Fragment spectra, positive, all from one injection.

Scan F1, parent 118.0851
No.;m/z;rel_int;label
1;58.064;100;C3H8N+
2;62.981;11;
3;63.940;30;
4;67.943;3;
Call: Composition C5H12NO2+; not identified further. (p = 0.93). Eluted at 0.1 min.

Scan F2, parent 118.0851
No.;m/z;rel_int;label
1;51.022;45;C4H3+
2;55.931;18;
3;56.050;18;C3H6N+
4;58.064;100;C3H8N+
5;66.020;7;
Call: Composition C5H12NO2+; not identified further. (p = 0.91). Eluted at 0.1 min.

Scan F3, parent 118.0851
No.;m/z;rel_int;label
1;51.022;21;C4H3+
2;55.930;10;
3;56.048;11;C3H6N+
4;58.065;100;C3H8N+
Call: Composition C5H12NO2+; not identified further. (p = 0.91). Eluted at 0.2 min.

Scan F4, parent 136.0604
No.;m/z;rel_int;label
1;51.937;8;
2;53.013;40;C2HN2+
3;55.029;21;C2H3N2+
4;55.935;34;
5;64.004;7;
6;65.012;100;C3HN2+
7;66.020;34;
8;67.028;30;C3H3N2+
9;68.021;7;
10;77.011;5;
11;121.903;3;
Call: Composition C5H6N5+; not identified further. (p = 1.00). Eluted at 0.4 min.

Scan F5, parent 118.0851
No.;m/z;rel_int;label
1;50.017;6;
2;55.931;18;
3;56.048;17;C3H6N+
4;58.064;100;C3H8N+
Call: Composition C5H12NO2+; not identified further. (p = 0.92). Eluted at 1.0 min.

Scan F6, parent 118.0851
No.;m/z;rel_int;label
1;56.050;71;C3H6N+
2;58.064;100;C3H8N+
3;71.928;4;
4;92.904;16;
Call: Composition C5H12NO2+; not identified further. (p = 0.99). Eluted at 1.0 min.

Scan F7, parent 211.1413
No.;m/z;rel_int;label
1;51.022;33;C4H3+
2;65.035;7;
3;70.064;100;C4H8N+
4;71.067;4;
5;75.017;4;
6;97.039;6;C4H5N2O+
7;125.069;6;C6H9N2O+
Call: C11H19N2O2+; most likely C11H18N2O2 as [M+H]+. No structure assigned. Likely class: Carboxylic acids and derivatives. (p = 0.94). Eluted at 1.2 min.
Structure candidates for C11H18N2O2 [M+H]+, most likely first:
0.36 Cyclo(proline-leucine), CC(C)CC1NC(=O)C2CCCN2C1=O
0.64 other

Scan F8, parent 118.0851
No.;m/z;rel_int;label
1;50.013;4;
2;51.009;27;
3;51.024;12;C4H3+
4;53.937;17;
5;57.058;12;
6;58.064;100;C3H8N+
7;61.011;17;
8;67.030;6;
Call: Composition C5H12NO2+; not identified further. (p = 0.98). Eluted at 1.3 min.

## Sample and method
Organism or sample type: Antarctic bacteria
Acquired on: Agilent QTOF
Study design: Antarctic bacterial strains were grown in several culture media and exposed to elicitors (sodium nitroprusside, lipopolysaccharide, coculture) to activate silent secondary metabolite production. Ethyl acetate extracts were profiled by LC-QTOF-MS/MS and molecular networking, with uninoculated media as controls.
Sample metadata: treatment: sodium nitroprusside (SNP); medium: ISP4
Study: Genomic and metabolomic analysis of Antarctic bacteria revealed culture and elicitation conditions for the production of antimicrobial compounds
